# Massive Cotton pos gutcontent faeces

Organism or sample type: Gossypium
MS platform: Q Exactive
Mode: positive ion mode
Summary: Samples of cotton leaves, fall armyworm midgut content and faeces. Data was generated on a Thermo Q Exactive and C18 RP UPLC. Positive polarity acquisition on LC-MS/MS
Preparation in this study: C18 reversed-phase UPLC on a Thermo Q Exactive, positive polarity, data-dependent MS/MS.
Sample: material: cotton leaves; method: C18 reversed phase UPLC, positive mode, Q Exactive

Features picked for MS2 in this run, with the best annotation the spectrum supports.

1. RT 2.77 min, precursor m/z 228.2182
228.2184 = 0.103 (C11H26N5+ (precursor))
222.9398 = 0.024
211.1918 = 0.604 (C11H23N4+ loss of NH3)
209.9348 = 0.012
204.9285 = 0.082
187.1917 = 0.037
186.9562 = 0.017
186.9178 = 0.016
181.9510 = 0.024
170.1652 = 0.100 (C9H20N3+ loss of C2H6N2)
163.9403 = 0.048
129.1388 = 0.019
128.9509 = 0.019
113.1078 = 1.000 (C6H13N2+)
112.1125 = 0.072 (C7H14N+)
112.0746 = 0.011
99.0922 = 0.451 (C5H11N2+)
72.0814 = 0.029
Best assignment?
Ion C11H26N5+, likely [M+H]+ of C11H25N5; structure open. (p = 0.76)

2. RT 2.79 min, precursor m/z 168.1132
168.1133 = 0.029 (C8H14N3O+ (precursor))
151.1062 = 0.022
149.9600 = 0.012
149.9531 = 0.077
136.0871 = 0.323 (C7H10N3+ loss of CH4O)
126.9723 = 0.011
110.0970 = 0.013
110.0798 = 0.048
109.0766 = 0.018
105.9634 = 0.405
102.9708 = 0.023
95.0610 = 1.000 (C5H7N2+ loss of C3H7NO)
85.9637 = 0.054
84.9603 = 0.205
Which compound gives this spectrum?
Ion formula C8H14N3O+; adduct and structure open. (p = 1.00)

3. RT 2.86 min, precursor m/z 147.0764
147.0765 = 1.000 (C5H11N2O3+ (precursor))
129.0661 = 0.358 (C5H9N2O2+ loss of H2O)
117.9360 = 0.022
112.0393 = 0.022
99.0558 = 0.559 (C4H7N2O+ loss of CH4O2)
88.0399 = 0.792 (C3H6NO2+ loss of C2H5NO)
60.0451 = 0.273 (C2H6NO+ loss of C3H5NO2)
59.0610 = 0.100 (C2H7N2+ loss of C3H4O3)
53.0841 = 0.021
What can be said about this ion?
Ion C5H11N2O3+, likely [M+H]+ of C5H10N2O3; structure open. (p = 0.85)

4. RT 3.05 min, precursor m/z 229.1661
229.1662 = 0.244 (C10H21N4O2+ (precursor))
223.0589 = 0.029
212.1952 = 0.031
212.1392 = 0.215
211.1554 = 0.344 (C10H19N4O+ loss of H2O)
210.9167 = 0.029
201.0334 = 0.041
191.9353 = 0.028
185.1762 = 0.093 (C9H21N4+ loss of CO2)
183.0228 = 0.038
153.1023 = 0.201 (C8H13N2O+ loss of C2H8N2O)
148.8983 = 0.032
144.1494 = 0.081 (C7H18N3+ loss of C3H3NO2)
143.1180 = 0.049 (C7H15N2O+ loss of C3H6N2O)
137.9189 = 0.032
127.1233 = 1.000 (C7H15N2+)
125.1077 = 0.055 (C7H13N2+)
86.0970 = 0.170 (C5H12N+)
84.0813 = 0.104 (C5H10N+)
59.0611 = 0.130 (C2H7N2+)
Which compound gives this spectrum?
Ion C10H21N4O2+, likely [M+H]+ of C10H20N4O2; structure open. (p = 0.94).
Chance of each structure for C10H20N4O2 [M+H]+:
- CC(N)=NCCCCC(N=C(C)N)C(=O)O (in silico) (0.15)
- not listed (0.85)

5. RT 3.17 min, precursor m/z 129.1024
129.1025 = 0.417 (C6H13N2O+ (precursor))
111.0921 = 0.168 (C6H11N2+ loss of H2O)
102.9519 = 0.046
83.0608 = 0.088 (C4H7N2+ loss of C2H6O)
71.0498 = 0.229 (C4H7O+ loss of C2H6N2)
70.0658 = 1.000 (C4H8N+ loss of C2H5NO)
59.0611 = 0.124 (C2H7N2+ loss of C4H6O)
Annotation?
Ion C6H13N2O+, likely [M+H]+ of C6H12N2O; structure open. (p = 0.76)

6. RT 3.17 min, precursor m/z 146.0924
146.0925 = 1.000 (C5H12N3O2+ (precursor))
129.0661 = 0.032 (C5H9N2O2+ loss of NH3)
128.0898 = 0.037
128.0821 = 0.095 (C5H10N3O+ loss of H2O)
123.0034 = 0.010
111.0558 = 0.053 (C5H7N2O+ loss of H2O + NH3)
105.0742 = 0.013
104.0710 = 0.133 (C4H10NO2+ loss of CH2N2)
97.0550 = 0.008
88.0481 = 0.108
87.0640 = 0.119
87.0447 = 0.504 (C4H7O2+ (piece *CCCC(=O)O))
86.0607 = 0.345 (C4H8NO+ loss of CH4N2O)
81.0575 = 0.007
74.0061 = 0.007
61.9604 = 0.006
60.0564 = 0.096
59.0611 = 0.040
51.0061 = 0.006
Which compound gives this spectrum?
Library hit: 4-guanidinobutanoic acid; C5H11N3O2; [M+H]+; N=C(N)NCCCC(=O)O. Compound class: Carboxylic acids and derivatives.

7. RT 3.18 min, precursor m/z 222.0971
222.0974 = 0.788 (C8H16NO6+ (precursor))
205.0707 = 0.041 (C8H13O6+ loss of NH3)
204.0867 = 0.492 (C8H14NO5+ loss of H2O)
204.0554 = 0.022
186.0763 = 0.248 (C8H12NO4+ loss of 2 H2O)
168.0656 = 0.406 (C8H10NO3+ loss of 3 H2O)
163.0605 = 0.020
162.0762 = 0.182 (C6H12NO4+ loss of C2H4O2)
156.0657 = 0.135 (C7H10NO3+ loss of CH6O3)
150.0551 = 0.040 (C8H8NO2+ loss of H8O4)
145.0498 = 0.113 (C6H9O4+ loss of C2H7NO2)
144.0656 = 0.130 (C6H10NO3+ loss of C2H6O3)
139.0391 = 0.041 (C7H7O3+ loss of CH9NO3)
138.0551 = 0.236 (C7H8NO2+ loss of CH8O4)
127.0393 = 0.125 (C6H7O3+ loss of C2H9NO3)
126.0552 = 0.474 (C6H8NO2+ loss of C2H8O4)
124.0396 = 0.024
115.0393 = 0.022
114.0553 = 0.595 (C5H8NO2+)
110.0604 = 0.138 (C6H8NO+)
109.0290 = 0.090 (C6H5O2+)
103.0394 = 0.033
102.0552 = 0.022
101.0236 = 0.035
100.0398 = 0.026
99.0444 = 0.054 (C5H7O2+)
98.0605 = 0.047 (C5H8NO+)
97.0289 = 0.382 (C5H5O2+)
96.0449 = 0.403 (C5H6NO+)
85.0291 = 0.095 (C4H5O2+)
84.0450 = 0.057 (C4H6NO+)
81.0341 = 0.033
69.0341 = 0.037
68.0501 = 0.073 (C4H6N+)
61.0291 = 0.036
60.0451 = 1.000 (C2H6NO+)
Identity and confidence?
Ion formula C8H16NO6+; adduct and structure open. Class: Organooxygen compounds. (p = 1.00)

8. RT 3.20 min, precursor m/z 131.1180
131.1181 = 1.000 (C6H15N2O+ (precursor))
117.9355 = 0.006
114.1029 = 0.006
113.1076 = 0.014 (C6H13N2+ loss of H2O)
113.0906 = 0.071
113.0842 = 0.011
113.0713 = 0.020
90.0919 = 0.122 (C4H12NO+ loss of C2H3N)
90.0555 = 0.013
73.0654 = 0.269 (C4H9O+ loss of C2H6N2)
72.0814 = 0.047 (C4H10N+ loss of C2H5NO)
72.0532 = 0.007
72.0450 = 0.026 (C3H6NO+ loss of C3H9N)
71.0692 = 0.182
70.0658 = 0.076 (C4H8N+ loss of C2H7NO)
59.0611 = 0.235 (C2H7N2+ loss of C4H8O)
55.0549 = 0.107 (C4H7+ loss of C2H8N2O)
Annotation?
Ion formula C6H15N2O+; adduct and structure open. (p = 1.00)

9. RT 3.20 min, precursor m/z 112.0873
112.0874 = 0.126 (C5H10N3+ (precursor))
98.0074 = 0.017
95.0610 = 0.286 (C5H7N2+ loss of NH3)
89.0026 = 0.068
83.0609 = 0.025
79.9971 = 0.019
70.0658 = 1.000 (C4H8N+ loss of CH2N2)
64.9877 = 0.017
What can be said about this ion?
Ion formula C5H10N3+; adduct and structure open. May be an in-source fragment. (p = 1.00)

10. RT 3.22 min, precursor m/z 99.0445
99.0446 = 1.000 (C5H7O2+ (precursor))
97.0081 = 0.044
89.9659 = 0.042
88.0048 = 0.069
82.0658 = 0.045
81.0705 = 0.074
81.0342 = 0.127 (C5H5O+ loss of H2O)
79.0036 = 0.045
72.0451 = 0.255
71.0498 = 0.434 (C4H7O+ loss of CO)
69.0344 = 0.153 (C4H5O+ loss of CH2O)
67.8913 = 0.040
58.0659 = 0.035
57.0344 = 0.088 (C3H5O+ loss of C2H2O)
53.0393 = 0.208 (C4H5+ loss of CH2O2)
Annotation?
Ion formula C5H7O2+; adduct and structure open. (p = 1.00).
Chance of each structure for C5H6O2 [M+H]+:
- Furfuryl alcohol, OCc1ccco1 (0.15)
- 2-oxopent-3-enal, CC=CC(=O)C=O (0.06)
- 2H-pyran-5-one, O=C1C=CCOC1 (0.03)
- not listed (0.76)

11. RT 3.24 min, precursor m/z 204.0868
204.0865 = 1.000 (C8H14NO5+ (precursor))
186.0760 = 0.257 (C8H12NO4+ loss of H2O)
168.0658 = 0.398 (C8H10NO3+ loss of 2 H2O)
167.0190 = 0.111
162.0303 = 0.062
156.0660 = 0.126 (C7H10NO3+ loss of CH4O2)
145.0497 = 0.183 (C6H9O4+ loss of C2H5NO)
144.9584 = 0.098
144.0656 = 0.129 (C6H10NO3+ loss of C2H4O2)
143.0188 = 0.081
138.0550 = 0.118 (C7H8NO2+ loss of CH6O3)
131.9505 = 0.075
127.0391 = 0.185 (C6H7O3+ loss of C2H7NO2)
126.0552 = 0.750 (C6H8NO2+ loss of C2H6O3)
114.0552 = 0.232 (C5H8NO2+ loss of C3H6O3)
110.0602 = 0.125 (C6H8NO+ loss of C2H6O4)
109.0288 = 0.062 (C6H5O2+ loss of C2H9NO3)
101.0172 = 0.523
97.0289 = 0.197 (C5H5O2+)
96.0448 = 0.146 (C5H6NO+)
85.0290 = 0.596 (C4H5O2+)
84.0449 = 0.084 (C4H6NO+)
73.0290 = 0.173 (C3H5O2+)
72.0873 = 0.061
69.0340 = 0.079 (C4H5O+)
61.0292 = 0.097 (C2H5O2+)
What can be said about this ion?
Ion formula C8H14NO5+; adduct and structure open. (p = 1.00).
Chance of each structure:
- N-Acetyl-glucopyranosylamine, CC(=O)NC1OC(CO)C(O)C(O)C1O as [M+H-H2O]+ (0.10)
- CC1=NC2C(O1)OC(CO)C(O)C2O as [M+H]+ (0.09)
- CC(=O)NC1C(O)C(O)OC(CO)C1O as [M+H-H2O]+ (0.04)
- CC1=NC2OC(CO)C(O)C(O)C2O1 as [M+H]+ (0.03)
- not listed (0.74)

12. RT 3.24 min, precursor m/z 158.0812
158.0813 = 0.366 (C7H12NO3+ (precursor))
140.0709 = 0.023
129.9793 = 0.020
125.0028 = 0.190
116.9859 = 0.020
116.0709 = 1.000 (C5H10NO2+ loss of C2H2O)
112.0761 = 0.163 (C6H10NO+ loss of CH2O2)
112.0590 = 0.021
111.9688 = 0.101
111.0555 = 0.014
106.9924 = 0.156
100.0765 = 0.021
99.0444 = 0.051 (C5H7O2+ loss of C2H5NO)
98.9759 = 0.040
98.0605 = 0.849 (C5H8NO+ loss of C2H4O2)
97.0080 = 0.023
78.9978 = 0.015
73.9705 = 0.010
70.9426 = 0.014
70.0658 = 0.140 (C4H8N+ loss of C3H4O3)
60.9534 = 0.011
58.0529 = 0.011
56.0502 = 0.053 (C3H6N+)
55.9351 = 0.014
55.0551 = 0.013
What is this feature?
Ion formula C7H12NO3+; adduct and structure open. (p = 1.00).
Chance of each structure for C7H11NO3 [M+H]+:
- N-acetylproline, CC(=O)N1CCCC1C(=O)O (0.16)
- 1-acetylpyrrolidine-3-carboxylic acid, CC(=O)N1CCC(C(=O)O)C1 (0.05)
- not listed (0.79)

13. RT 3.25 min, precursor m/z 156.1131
156.1134 = 1.000 (C7H14N3O+ (precursor))
150.9691 = 0.011
149.0119 = 0.006
133.0077 = 0.029
132.9585 = 0.062
128.0198 = 0.010
115.0870 = 0.126 (C5H11N2O+ loss of C2H3N)
113.9640 = 0.012
113.1078 = 0.037 (C6H13N2+ loss of HNCO)
110.0717 = 0.006
107.0562 = 0.005
98.0606 = 0.443 (C5H8NO+ loss of C2H6N2)
97.0766 = 0.021 (C5H9N2+ loss of C2H5NO)
95.0610 = 0.010
90.9483 = 0.006
73.0403 = 0.008
72.0815 = 0.045 (C4H10N+ loss of C3H4N2O)
70.0660 = 0.014
59.0611 = 0.018 (C2H7N2+ loss of C5H7NO)
56.0140 = 0.005
55.0550 = 0.076 (C4H7+)
Annotation?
Ion formula C7H14N3O+; adduct and structure open. (p = 0.99)

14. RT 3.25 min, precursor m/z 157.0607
157.0610 = 1.000 (C6H9N2O3+ (precursor))
147.0230 = 0.023
140.0344 = 0.077 (C6H6NO3+ loss of NH3)
139.1116 = 0.033
139.0866 = 0.021
139.0754 = 0.023
139.0501 = 0.023
139.0396 = 0.019
133.0077 = 0.051
126.9558 = 0.024
117.0130 = 0.014
116.0347 = 0.017
115.9644 = 0.037
115.0505 = 0.035 (C4H7N2O2+ loss of C2H2O)
111.0809 = 0.016
111.0557 = 0.685 (C5H7N2O+ loss of CH2O2)
99.0639 = 0.045
99.0083 = 0.055 (C4H3O3+ loss of C2H6N2)
98.0607 = 0.035 (C5H8NO+ loss of CHNO2)
98.0238 = 0.014
97.1016 = 0.016
97.0653 = 0.030
97.0289 = 0.017
93.0705 = 0.021
88.0399 = 0.040 (C3H6NO2+ loss of C3H3NO)
87.0559 = 0.192 (C3H7N2O+ loss of C3H2O2)
85.0290 = 0.026
83.0497 = 0.043 (C5H7O+ loss of CH2N2O2)
78.9687 = 0.013
75.9348 = 0.014
70.0295 = 0.028 (C3H4NO+ loss of C3H5NO2)
69.0706 = 0.035 (C5H9+ loss of CN2O3)
69.0341 = 0.016
68.0501 = 0.080 (C4H6N+ loss of C2H3NO3)
60.0450 = 0.014
59.0611 = 0.344 (C2H7N2+ loss of C4H2O3)
Which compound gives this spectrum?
Ion formula C6H9N2O3+; adduct and structure open. (p = 0.99)

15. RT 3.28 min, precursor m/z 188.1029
188.1031 = 0.670 (C7H14N3O3+ (precursor))
171.0765 = 1.000 (C7H11N2O3+ loss of NH3)
170.0112 = 0.016
164.9847 = 0.021
153.0663 = 0.029
146.0815 = 0.019
144.9585 = 0.018
143.0817 = 0.165 (C6H11N2O2+ loss of CH3NO)
141.9589 = 0.018
132.9585 = 0.019
131.9744 = 0.020
130.0867 = 0.027
130.0501 = 0.506 (C5H8NO3+ loss of C2H6N2)
129.0659 = 0.030
126.0555 = 0.024
125.0716 = 0.019
119.8744 = 0.016
113.9640 = 0.061
111.1370 = 0.013
109.0099 = 0.015
101.0714 = 0.039
84.0814 = 0.015
84.0450 = 0.913 (C4H6NO+)
83.0609 = 0.034
60.0469 = 0.011
60.0451 = 0.045 (C2H6NO+)
59.8954 = 0.013
59.0640 = 0.013
59.0610 = 0.048 (C2H7N2+)
58.9553 = 0.013
Identity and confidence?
Ion C7H14N3O3+, likely [M+H]+ of C7H13N3O3; structure open. Class: Carboxylic acids and derivatives. (p = 0.96).
Chance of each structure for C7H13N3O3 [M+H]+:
- CC(=N)NC(=O)CCC(N)C(=O)O (in silico) (0.13)
- CC(=O)NC(CCC(=N)N)C(=O)O (in silico) (0.05)
- 5-amino-2-(1-aminoethylideneamino)-5-oxopentanoic acid, CC(N)=NC(CCC(N)=O)C(=O)O (0.05)
- not listed (0.77)

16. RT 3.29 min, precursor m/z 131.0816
131.0816 = 1.000 (C5H11N2O2+ (precursor))
114.0555 = 0.154 (C5H8NO2+ loss of NH3)
113.1076 = 0.161
113.0908 = 0.082
113.0714 = 0.155 (C5H9N2O+ loss of H2O)
110.0127 = 0.064
90.0919 = 0.462
90.0554 = 0.324 (C3H8NO2+ loss of C2H3N)
89.9404 = 0.080
86.0607 = 0.103 (C4H8NO+ loss of CH3NO)
85.0766 = 0.399 (C4H9N2+ loss of CH2O2)
75.0267 = 0.094
73.0655 = 0.889 (C4H9O+ loss of CH2N2O)
72.0815 = 0.308 (C4H10N+ loss of CHNO2)
72.0451 = 0.126 (C3H6NO+ loss of C2H5NO)
71.0690 = 0.316
71.0610 = 0.180 (C3H7N2+ loss of C2H4O2)
70.0657 = 0.109 (C4H8N+ loss of CH3NO2)
65.8839 = 0.056
59.0611 = 0.743 (C2H7N2+ loss of C3H4O2)
56.9338 = 0.064
55.0550 = 0.440 (C4H7+ loss of CH4N2O2)
Identity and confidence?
Ion formula C5H11N2O2+; adduct and structure open. (p = 1.00)

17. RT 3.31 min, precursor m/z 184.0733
184.0735 = 1.000 (C5H15NO4P+ (precursor))
125.0001 = 0.186 (C2H6O4P+ loss of C3H9N)
113.9641 = 0.006
104.1074 = 0.007
98.9847 = 0.006
86.0970 = 0.277 (C5H12N+ loss of H3PO4)
71.0736 = 0.007
60.0815 = 0.058 (C3H10N+)
What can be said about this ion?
Ion formula C5H15NO4P+; adduct and structure open. (p = 1.00)

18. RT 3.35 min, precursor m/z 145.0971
145.0973 = 0.900 (C6H13N2O2+ (precursor))
127.1231 = 0.229
127.0869 = 0.091 (C6H11N2O+ loss of H2O)
127.0390 = 0.218
122.0194 = 0.115
109.0286 = 0.042
104.1074 = 0.067
104.0709 = 0.052 (C4H10NO2+ loss of C2H3N)
99.0638 = 0.089
99.0446 = 0.247 (C5H7O2+ loss of CH6N2)
97.0290 = 0.267
89.0702 = 0.035
87.0811 = 0.037
87.0447 = 0.401 (C4H7O2+ loss of C2H6N2)
86.0606 = 0.523 (C4H8NO+ loss of C2H5NO)
85.0290 = 1.000 (C4H5O2+ loss of C2H8N2)
80.9132 = 0.036
73.0289 = 0.068 (C3H5O2+ loss of C3H8N2)
71.0609 = 0.058 (C3H7N2+ loss of C3H6O2)
71.0499 = 0.064 (C4H7O+ loss of C2H6N2O)
69.0705 = 0.080 (C5H9+ loss of CH4N2O2)
69.0341 = 0.622 (C4H5O+ loss of C2H8N2O)
61.0290 = 0.045 (C2H5O2+ loss of C4H8N2)
59.0611 = 0.227 (C2H7N2+ loss of C4H6O2)
57.0343 = 0.136 (C3H5O+ loss of C3H8N2O)
55.0186 = 0.112 (C3H3O+ loss of C3H10N2O)
Which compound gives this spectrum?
Ion formula C6H13N2O2+; adduct and structure open. (p = 0.99)
